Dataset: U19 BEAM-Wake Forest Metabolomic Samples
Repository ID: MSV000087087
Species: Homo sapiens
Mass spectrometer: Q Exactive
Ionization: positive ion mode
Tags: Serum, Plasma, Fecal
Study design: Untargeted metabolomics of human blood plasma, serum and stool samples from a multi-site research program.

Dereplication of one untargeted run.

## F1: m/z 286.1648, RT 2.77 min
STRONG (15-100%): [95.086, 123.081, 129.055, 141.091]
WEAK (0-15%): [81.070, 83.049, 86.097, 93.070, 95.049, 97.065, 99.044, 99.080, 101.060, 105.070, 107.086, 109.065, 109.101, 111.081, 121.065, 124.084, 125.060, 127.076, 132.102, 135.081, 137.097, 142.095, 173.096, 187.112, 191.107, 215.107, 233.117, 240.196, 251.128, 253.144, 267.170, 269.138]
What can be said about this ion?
Composition C14H24NO5+; not identified further. (p = 1.00).
Annotated peaks: 81.070 C6H9+ | 93.070 C7H9+ | 95.086 C7H11+ | 99.044 C5H7O2+ | 101.060 C5H9O2+ | 105.070 C8H9+ | 123.081 C8H11O+ | 129.055 C6H9O3+ | 141.091 C8H13O2+ | 173.096 C12H13O+ | 215.107 C14H15O2+ loss of H9NO3 | 233.117 C14H17O3+ loss of 2 H2O + NH3 | 251.128 C14H19O4+ loss of H2O + NH3 | 269.138 C14H21O5+ loss of NH3

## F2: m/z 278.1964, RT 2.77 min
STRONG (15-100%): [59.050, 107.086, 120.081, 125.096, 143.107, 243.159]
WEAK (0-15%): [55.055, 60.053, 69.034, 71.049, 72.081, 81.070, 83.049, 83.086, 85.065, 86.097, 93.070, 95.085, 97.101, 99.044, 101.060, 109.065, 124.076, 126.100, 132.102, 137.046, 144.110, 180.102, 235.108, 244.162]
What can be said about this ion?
Composition C13H28NO5+; not identified further. (p = 0.99).
Annotated peaks: 59.050 C3H7O+ | 71.049 C4H7O+ | 85.065 C5H9O+ | 97.101 C7H13+ | 99.044 C5H7O2+ | 107.086 C8H11+ | 109.065 C7H9O+ | 125.096 C8H13O+ | 143.107 C8H15O2+ | 243.159 C13H23O4+ loss of H2O + NH3

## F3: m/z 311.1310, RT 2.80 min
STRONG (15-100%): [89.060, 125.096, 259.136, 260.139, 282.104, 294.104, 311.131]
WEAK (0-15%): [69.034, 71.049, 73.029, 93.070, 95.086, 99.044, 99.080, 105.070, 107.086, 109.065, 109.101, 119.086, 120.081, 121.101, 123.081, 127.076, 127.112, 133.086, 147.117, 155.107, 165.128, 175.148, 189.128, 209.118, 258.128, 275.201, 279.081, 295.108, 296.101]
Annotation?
[M+H]+ of C19H19ClN2: Desloratadine, Clc1ccc2c(c1)CCc1cccnc1C2=C1CCNCC1, or an isomer much like it. (p = 0.96).
Structure candidates for C19H19ClN2 [M+H]+, most likely first: Desloratadine, Clc1ccc2c(c1)CCc1cccnc1C2=C1CCNCC1, p=0.45 | Clc1ccc2c(n1)C(=C1CCNCC1)c1ccccc1CC2, p=0.10 | Clc1ccc2c(c1)CC(=C1CCNCC1)c1ncccc1C2, p=0.06 | Clc1ccnc2c1CCc1ccccc1C2=C1CCNCC1, p=0.04 | Clc1ccc2c(c1)CCc1ccncc1C2=C1CCNCC1, p=0.04 | something else, p=0.31
Annotated peaks: 93.070 C7H9+ | 95.086 C7H11+ | 107.086 C8H11+ | 109.101 C8H13+ | 120.081 C8H10N+ | 147.117 C11H15+ | 259.136 C19H17N+• | 282.104 C18H17ClN+ loss of CH3N | 294.104 C19H17ClN+ loss of NH3 | 311.131 C19H20ClN2+ precursor

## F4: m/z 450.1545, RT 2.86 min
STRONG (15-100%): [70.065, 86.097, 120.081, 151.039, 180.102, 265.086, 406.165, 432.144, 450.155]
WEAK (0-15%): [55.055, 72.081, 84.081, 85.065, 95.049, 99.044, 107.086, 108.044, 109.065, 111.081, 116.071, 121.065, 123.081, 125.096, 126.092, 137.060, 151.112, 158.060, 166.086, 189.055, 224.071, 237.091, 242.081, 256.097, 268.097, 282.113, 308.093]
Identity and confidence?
Ion C25H24NO7+, likely [M+H]+ of C25H23NO7; structure open. (p = 0.88).
Annotated peaks: 55.055 C4H7+ | 70.065 C4H8N+ | 72.081 C4H10N+ | 84.081 C5H10N+ | 85.065 C5H9O+ | 86.097 C5H12N+ | 95.049 C6H7O+ | 99.044 C5H7O2+ | 107.086 C8H11+ | 108.044 C6H6NO+ | 109.065 C7H9O+ | 111.081 C7H11O+ | 116.071 C5H10NO2+ | 120.081 C8H10N+ | 121.065 C8H9O+ | 123.081 C8H11O+ | 125.096 C8H13O+ | 126.092 C7H12NO+ | 137.060 C8H9O2+ | 151.039 C8H7O3+ | 151.112 C10H15O+ | 158.060 C10H8NO+ | 166.086 C9H12NO2+ | 180.102 C10H14NO2+ | 189.055 C11H9O3+ | 224.071 C14H10NO2+ | 237.091 C16H13O2+ | 242.081 C14H12NO3+ | 256.097 C15H14NO3+ | 265.086 C17H13O3+ | 268.097 C16H14NO3+ | 282.113 C17H16NO3+ | 308.093 C18H14NO4+ | 406.165 C24H24NO5+ loss of CO2 | 432.144 C25H22NO6+ loss of H2O | 450.155 C25H24NO7+ precursor

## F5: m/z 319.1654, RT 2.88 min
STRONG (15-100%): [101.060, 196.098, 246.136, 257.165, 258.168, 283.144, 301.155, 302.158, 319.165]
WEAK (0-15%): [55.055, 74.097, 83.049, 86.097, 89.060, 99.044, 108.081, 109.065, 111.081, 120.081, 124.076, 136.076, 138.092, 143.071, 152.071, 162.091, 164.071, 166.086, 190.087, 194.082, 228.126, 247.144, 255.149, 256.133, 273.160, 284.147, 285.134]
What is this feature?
Ion C17H23N2O4+, likely [M+H]+ of C17H22N2O4; structure open. (p = 0.90).
Annotated peaks: 55.055 C4H7+ | 74.097 C4H12N+ | 83.049 C5H7O+ | 86.097 C5H12N+ | 99.044 C5H7O2+ | 101.060 C5H9O2+ | 108.081 C7H10N+ | 109.065 C7H9O+ | 111.081 C7H11O+ | 120.081 C8H10N+ | 124.076 C7H10NO+ | 136.076 C8H10NO+ | 138.092 C8H12NO+ | 143.071 C7H11O3+ | 152.071 C8H10NO2+ | 162.091 C10H12NO+ | 164.071 C9H10NO2+ | 166.086 C9H12NO2+ | 190.087 C11H12NO2+ | 194.082 C10H12NO3+ | 196.098 C10H14NO3+ | 246.136 C14H18N2O2+• | 247.144 C14H19N2O2+ loss of C3H4O2 | 255.149 C16H19N2O+ loss of CH2O2 + H2O | 256.133 C16H18NO2+ loss of CH5NO2 | 257.165 C16H21N2O+ loss of CH2O3 | 273.160 C16H21N2O2+ loss of CH2O2 | 283.144 C17H19N2O2+ loss of 2 H2O | 301.155 C17H21N2O3+ loss of H2O | 319.165 C17H23N2O4+ precursor

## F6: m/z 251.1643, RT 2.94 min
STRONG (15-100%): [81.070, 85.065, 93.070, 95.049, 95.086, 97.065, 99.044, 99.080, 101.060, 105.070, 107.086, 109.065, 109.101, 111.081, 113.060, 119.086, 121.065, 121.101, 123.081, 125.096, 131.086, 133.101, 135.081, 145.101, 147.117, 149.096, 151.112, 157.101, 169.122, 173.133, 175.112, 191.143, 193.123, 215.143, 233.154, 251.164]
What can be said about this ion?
Composition C15H23O3+; not identified further. (p = 1.00).
Annotated peaks: 81.070 C6H9+ | 85.065 C5H9O+ | 93.070 C7H9+ | 95.049 C6H7O+ | 95.086 C7H11+ | 97.065 C6H9O+ | 99.044 C5H7O2+ | 99.080 C6H11O+ | 101.060 C5H9O2+ | 105.070 C8H9+ | 107.086 C8H11+ | 109.065 C7H9O+ | 109.101 C8H13+ | 111.081 C7H11O+ | 113.060 C6H9O2+ | 119.086 C9H11+ | 121.065 C8H9O+ | 123.081 C8H11O+ | 125.096 C8H13O+ | 131.086 C10H11+ | 133.101 C10H13+ | 135.081 C9H11O+ | 145.101 C11H13+ | 147.117 C11H15+ | 149.096 C10H13O+ | 151.112 C10H15O+ | 157.101 C12H13+ loss of C3H10O3 | 169.122 C10H17O2+ loss of C5H6O | 173.133 C13H17+ loss of C2H6O3 | 175.112 C12H15O+ loss of C3H8O2 | 191.143 C13H19O+ loss of C2H4O2 | 193.123 C12H17O2+ loss of C3H6O | 215.143 C15H19O+ loss of 2 H2O | 233.154 C15H21O2+ loss of H2O | 251.164 C15H23O3+ precursor

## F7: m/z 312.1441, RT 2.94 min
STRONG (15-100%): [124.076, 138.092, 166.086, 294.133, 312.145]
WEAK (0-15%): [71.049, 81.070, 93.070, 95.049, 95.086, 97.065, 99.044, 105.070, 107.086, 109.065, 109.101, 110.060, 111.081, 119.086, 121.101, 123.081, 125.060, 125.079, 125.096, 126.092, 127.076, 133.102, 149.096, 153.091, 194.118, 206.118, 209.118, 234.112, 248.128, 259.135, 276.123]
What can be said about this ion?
Composition C15H22NO6+; not identified further. (p = 0.99).
Annotated peaks: 71.049 C4H7O+ | 81.070 C6H9+ | 93.070 C7H9+ | 95.049 C6H7O+ | 95.086 C7H11+ | 97.065 C6H9O+ | 99.044 C5H7O2+ | 105.070 C8H9+ | 107.086 C8H11+ | 109.065 C7H9O+ | 109.101 C8H13+ | 110.060 C6H8NO+ | 111.081 C7H11O+ | 119.086 C9H11+ | 123.081 C8H11O+ | 124.076 C7H10NO+ | 125.060 C7H9O2+ | 125.096 C8H13O+ | 126.092 C7H12NO+ | 127.076 C7H11O2+ | 133.102 C10H13+ | 138.092 C8H12NO+ | 149.096 C10H13O+ | 153.091 C9H13O2+ | 166.086 C9H12NO2+ | 194.118 C11H16NO2+ | 206.118 C12H16NO2+ | 209.118 C12H17O3+ | 234.112 C13H16NO3+ loss of C2H6O3 | 248.128 C14H18NO3+ loss of CH2O2 + H2O | 276.123 C15H18NO4+ loss of 2 H2O | 294.133 C15H20NO5+ loss of H2O | 312.145 C15H22NO6+ precursor

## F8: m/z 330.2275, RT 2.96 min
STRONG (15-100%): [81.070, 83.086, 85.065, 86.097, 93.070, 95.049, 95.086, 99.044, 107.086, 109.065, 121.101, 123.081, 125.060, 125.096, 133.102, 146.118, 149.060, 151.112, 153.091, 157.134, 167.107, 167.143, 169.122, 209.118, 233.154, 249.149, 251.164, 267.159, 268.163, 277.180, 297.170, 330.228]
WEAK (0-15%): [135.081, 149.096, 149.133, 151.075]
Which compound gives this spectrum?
Composition C17H32NO5+; not identified further. (p = 0.95).
Annotated peaks: 81.070 C6H9+ | 83.086 C6H11+ | 85.065 C5H9O+ | 93.070 C7H9+ | 95.049 C6H7O+ | 95.086 C7H11+ | 99.044 C5H7O2+ | 107.086 C8H11+ | 109.065 C7H9O+ | 123.081 C8H11O+ | 125.060 C7H9O2+ | 125.096 C8H13O+ | 133.102 C10H13+ | 135.081 C9H11O+ | 149.060 C9H9O2+ | 149.096 C10H13O+ | 149.133 C11H17+ | 151.075 C9H11O2+ | 151.112 C10H15O+ | 153.091 C9H13O2+ | 167.107 C10H15O2+ | 167.143 C11H19O+ | 169.122 C10H17O2+ | 233.154 C15H21O2+ loss of C2H11NO3 | 249.149 C15H21O3+ loss of C2H11NO2 | 251.164 C15H23O3+ loss of C2H9NO2 | 267.159 C15H23O4+ loss of C2H9NO | 277.180 C17H25O3+ loss of 2 H2O + NH3 | 330.228 C17H32NO5+ precursor

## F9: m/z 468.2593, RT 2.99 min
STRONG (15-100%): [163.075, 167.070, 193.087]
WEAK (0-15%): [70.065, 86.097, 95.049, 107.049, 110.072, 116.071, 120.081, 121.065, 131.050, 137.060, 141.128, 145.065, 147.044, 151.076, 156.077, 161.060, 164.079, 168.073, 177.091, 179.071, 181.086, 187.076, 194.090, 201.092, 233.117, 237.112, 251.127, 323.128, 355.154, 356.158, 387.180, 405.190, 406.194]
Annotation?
Ion C24H38NO8+, likely [M+NH4]+ of C24H34O8; structure open. (p = 0.96).
Structure candidates for C24H34O8 [M+NH4]+, most likely first: COCC(Cc1cc(OC)c(O)c(OC)c1)C(COC)Cc1cc(OC)c(O)c(OC)c1 (in silico), p=0.16 | something else, p=0.84
Annotated peaks: 107.049 C7H7O+ | 131.050 C9H7O+ | 137.060 C8H9O2+ | 151.076 C9H11O2+ | 161.060 C10H9O2+ | 163.075 C10H11O2+ | 167.070 C9H11O3+ | 181.086 C10H13O3+ | 193.087 C11H13O3+ | 233.117 C14H17O3+ | 237.112 C13H17O4+ | 355.154 C21H23O5+ | 387.180 C22H27O6+ loss of C2H11NO2 | 405.190 C22H29O7+ loss of C2H9NO

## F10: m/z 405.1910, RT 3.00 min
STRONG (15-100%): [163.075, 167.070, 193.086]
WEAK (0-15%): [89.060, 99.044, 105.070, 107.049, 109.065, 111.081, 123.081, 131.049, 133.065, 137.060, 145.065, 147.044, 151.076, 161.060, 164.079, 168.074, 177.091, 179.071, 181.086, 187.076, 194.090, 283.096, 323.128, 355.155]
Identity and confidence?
Composition C22H29O7+; not identified further. (p = 1.00).
Annotated peaks: 107.049 C7H7O+ | 131.049 C9H7O+ | 133.065 C9H9O+ | 151.076 C9H11O2+ | 161.060 C10H9O2+ | 163.075 C10H11O2+ | 167.070 C9H11O3+ | 181.086 C10H13O3+ | 193.086 C11H13O3+

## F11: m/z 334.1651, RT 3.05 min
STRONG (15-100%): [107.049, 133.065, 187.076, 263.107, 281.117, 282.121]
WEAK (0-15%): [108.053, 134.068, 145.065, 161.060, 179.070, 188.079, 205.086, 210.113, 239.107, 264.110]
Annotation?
Ion C18H24NO5+, likely [M+NH4]+ of C18H20O5; structure open. (p = 0.97).
Annotated peaks: 107.049 C7H7O+ | 133.065 C9H9O+ | 145.065 C10H9O+ | 161.060 C10H9O2+ | 187.076 C12H11O2+ | 205.086 C12H13O3+ | 239.107 C16H15O2+ loss of C2H9NO3 | 263.107 C18H15O2+ loss of H9NO3 | 281.117 C18H17O3+ loss of 2 H2O + NH3

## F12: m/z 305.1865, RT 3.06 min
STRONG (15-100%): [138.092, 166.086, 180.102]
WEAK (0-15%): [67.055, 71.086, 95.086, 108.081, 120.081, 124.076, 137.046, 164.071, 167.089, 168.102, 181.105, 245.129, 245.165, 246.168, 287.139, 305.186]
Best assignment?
Composition C17H25N2O3+; not identified further. (p = 0.98).
Annotated peaks: 95.086 C7H11+ | 108.081 C7H10N+ | 124.076 C7H10NO+ | 138.092 C8H12NO+ | 164.071 C9H10NO2+ | 166.086 C9H12NO2+ | 168.102 C9H14NO2+ | 180.102 C10H14NO2+ | 245.129 C14H17N2O2+ loss of C3H8O | 245.165 C15H21N2O+ loss of C2H4O2 | 305.186 C17H25N2O3+ precursor

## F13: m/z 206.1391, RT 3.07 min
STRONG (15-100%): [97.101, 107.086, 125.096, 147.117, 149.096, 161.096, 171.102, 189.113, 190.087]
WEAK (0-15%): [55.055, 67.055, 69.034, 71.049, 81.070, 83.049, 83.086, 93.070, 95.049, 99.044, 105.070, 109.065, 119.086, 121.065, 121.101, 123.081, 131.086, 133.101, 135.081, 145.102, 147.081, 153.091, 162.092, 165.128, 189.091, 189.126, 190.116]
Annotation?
Ion C9H20NO4+, likely [M+NH4]+ of C9H16O4; structure open. (p = 0.98).
Structure candidates for C9H16O4 [M+NH4]+, most likely first: Azelaic acid, O=C(O)CCCCCCCC(=O)O, p=0.23 | something else, p=0.77
Annotated peaks: 55.055 C4H7+ | 67.055 C5H7+ | 69.034 C4H5O+ | 71.049 C4H7O+ | 81.070 C6H9+ | 83.049 C5H7O+ | 83.086 C6H11+ | 93.070 C7H9+ | 95.049 C6H7O+ | 97.101 C7H13+ | 99.044 C5H7O2+ | 105.070 C8H9+ | 107.086 C8H11+ loss of CH9NO4 | 109.065 C7H9O+ loss of C2H11NO3 | 121.065 C8H9O+ loss of CH11NO3 | 123.081 C8H11O+ loss of CH9NO3 | 125.096 C8H13O+ loss of CH7NO3 | 135.081 C9H11O+ loss of H9NO3 | 153.091 C9H13O2+ loss of 2 H2O + NH3 | 171.102 C9H15O3+ loss of H2O + NH3 | 189.113 C9H17O4+ loss of NH3

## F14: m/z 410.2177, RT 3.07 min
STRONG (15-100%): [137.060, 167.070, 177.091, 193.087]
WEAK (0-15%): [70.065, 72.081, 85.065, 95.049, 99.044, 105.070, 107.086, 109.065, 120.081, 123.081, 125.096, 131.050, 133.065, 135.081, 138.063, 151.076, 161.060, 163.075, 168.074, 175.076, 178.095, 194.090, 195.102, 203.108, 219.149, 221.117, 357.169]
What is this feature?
Ion C21H32NO7+, likely [M+NH4]+ of C21H28O7; structure open. (p = 0.96).
Annotated peaks: 137.060 C8H9O2+ | 151.076 C9H11O2+ | 161.060 C10H9O2+ | 163.075 C10H11O2+ | 167.070 C9H11O3+ | 177.091 C11H13O2+ | 193.087 C11H13O3+ | 195.102 C11H15O3+ | 221.117 C13H17O3+

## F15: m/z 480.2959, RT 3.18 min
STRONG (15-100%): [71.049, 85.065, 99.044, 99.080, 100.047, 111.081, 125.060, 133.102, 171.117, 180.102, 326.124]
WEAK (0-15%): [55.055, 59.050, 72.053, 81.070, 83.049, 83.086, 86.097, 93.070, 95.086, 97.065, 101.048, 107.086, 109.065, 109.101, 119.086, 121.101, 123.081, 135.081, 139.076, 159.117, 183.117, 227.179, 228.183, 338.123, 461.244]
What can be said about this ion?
Best ion formula, uncertain: C26H42NO7+. (p = 0.82).
Annotated peaks: 55.055 C4H7+ | 59.050 C3H7O+ | 71.049 C4H7O+ | 81.070 C6H9+ | 83.049 C5H7O+ | 83.086 C6H11+ | 85.065 C5H9O+ | 93.070 C7H9+ | 95.086 C7H11+ | 97.065 C6H9O+ | 99.044 C5H7O2+ | 99.080 C6H11O+ | 107.086 C8H11+ | 109.065 C7H9O+ | 109.101 C8H13+ | 111.081 C7H11O+ | 119.086 C9H11+ | 123.081 C8H11O+ | 125.060 C7H9O2+ | 133.102 C10H13+ | 135.081 C9H11O+ | 139.076 C8H11O2+ | 159.117 C12H15+ | 171.117 C13H15+ | 180.102 C10H14NO2+ | 183.117 C14H15+ | 227.179 C17H23+ | 326.124 C15H20NO7+ | 338.123 C16H20NO7+

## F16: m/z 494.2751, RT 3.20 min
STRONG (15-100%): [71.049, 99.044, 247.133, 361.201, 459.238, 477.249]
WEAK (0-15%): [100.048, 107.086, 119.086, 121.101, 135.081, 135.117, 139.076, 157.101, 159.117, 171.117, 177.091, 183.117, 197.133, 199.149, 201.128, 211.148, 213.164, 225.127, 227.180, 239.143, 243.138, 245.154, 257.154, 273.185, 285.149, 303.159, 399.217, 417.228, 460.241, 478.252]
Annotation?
Ion C26H40NO8+, likely [M+NH4]+ of C26H36O8; structure open. (p = 0.99).
Annotated peaks: 71.049 C4H7O+ | 99.044 C5H7O2+ | 107.086 C8H11+ | 119.086 C9H11+ | 135.081 C9H11O+ | 135.117 C10H15+ | 139.076 C8H11O2+ | 157.101 C12H13+ | 159.117 C12H15+ | 171.117 C13H15+ | 177.091 C11H13O2+ | 183.117 C14H15+ | 197.133 C15H17+ | 199.149 C15H19+ | 201.128 C14H17O+ | 211.148 C16H19+ | 213.164 C16H21+ | 225.127 C16H17O+ | 227.180 C17H23+ | 239.143 C17H19O+ | 243.138 C16H19O2+ | 245.154 C16H21O2+ | 247.133 C15H19O3+ | 257.154 C17H21O2+ | 273.185 C18H25O2+ | 285.149 C18H21O3+ | 303.159 C18H23O4+ | 361.201 C21H29O5+ | 399.217 C24H31O5+ loss of C2H9NO3 | 417.228 C24H33O6+ loss of C2H7NO2 | 459.238 C26H35O7+ loss of H2O + NH3 | 477.249 C26H37O8+ loss of NH3

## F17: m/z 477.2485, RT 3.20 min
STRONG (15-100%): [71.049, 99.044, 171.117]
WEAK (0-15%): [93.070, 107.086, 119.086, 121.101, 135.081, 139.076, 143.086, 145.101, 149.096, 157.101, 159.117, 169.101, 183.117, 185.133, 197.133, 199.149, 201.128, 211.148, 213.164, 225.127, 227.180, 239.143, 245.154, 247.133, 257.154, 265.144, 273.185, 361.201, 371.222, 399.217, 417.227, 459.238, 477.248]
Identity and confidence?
Composition C26H37O8+; not identified further. (p = 0.99) Possibly an in-source product of F16.
Annotated peaks: 71.049 C4H7O+ | 93.070 C7H9+ | 99.044 C5H7O2+ | 107.086 C8H11+ | 119.086 C9H11+ | 135.081 C9H11O+ | 139.076 C8H11O2+ | 143.086 C11H11+ | 145.101 C11H13+ | 149.096 C10H13O+ | 157.101 C12H13+ | 159.117 C12H15+ | 169.101 C13H13+ | 171.117 C13H15+ | 183.117 C14H15+ | 185.133 C14H17+ | 197.133 C15H17+ | 199.149 C15H19+ | 201.128 C14H17O+ | 211.148 C16H19+ | 213.164 C16H21+ | 225.127 C16H17O+ | 227.180 C17H23+ | 239.143 C17H19O+ | 245.154 C16H21O2+ | 247.133 C15H19O3+ | 257.154 C17H21O2+ | 265.144 C15H21O4+ | 273.185 C18H25O2+ | 361.201 C21H29O5+ | 371.222 C23H31O4+ | 399.217 C24H31O5+ loss of C2H6O3 | 417.227 C24H33O6+ loss of C2H4O2 | 459.238 C26H35O7+ loss of H2O | 477.248 C26H37O8+ precursor

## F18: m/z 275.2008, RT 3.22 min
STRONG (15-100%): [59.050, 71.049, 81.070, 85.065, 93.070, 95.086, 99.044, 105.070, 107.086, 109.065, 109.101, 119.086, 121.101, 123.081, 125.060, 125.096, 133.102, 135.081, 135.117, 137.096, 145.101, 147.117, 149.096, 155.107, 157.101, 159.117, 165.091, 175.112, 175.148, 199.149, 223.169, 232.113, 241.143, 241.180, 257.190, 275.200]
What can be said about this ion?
Composition C18H27O2+; not identified further. Class: Prenol lipids. (p = 1.00).
Annotated peaks: 59.050 C3H7O+ | 71.049 C4H7O+ | 81.070 C6H9+ | 85.065 C5H9O+ | 93.070 C7H9+ | 95.086 C7H11+ | 99.044 C5H7O2+ | 105.070 C8H9+ | 107.086 C8H11+ | 109.065 C7H9O+ | 109.101 C8H13+ | 119.086 C9H11+ | 123.081 C8H11O+ | 125.060 C7H9O2+ | 125.096 C8H13O+ | 133.102 C10H13+ | 135.081 C9H11O+ | 135.117 C10H15+ | 137.096 C9H13O+ | 145.101 C11H13+ | 147.117 C11H15+ | 149.096 C10H13O+ | 155.107 C9H15O2+ | 157.101 C12H13+ | 159.117 C12H15+ | 165.091 C10H13O2+ | 175.112 C12H15O+ | 175.148 C13H19+ | 199.149 C15H19+ loss of C3H8O2 | 223.169 C14H23O2+ loss of C4H4 | 257.190 C18H25O+ loss of H2O | 275.200 C18H27O2+ precursor
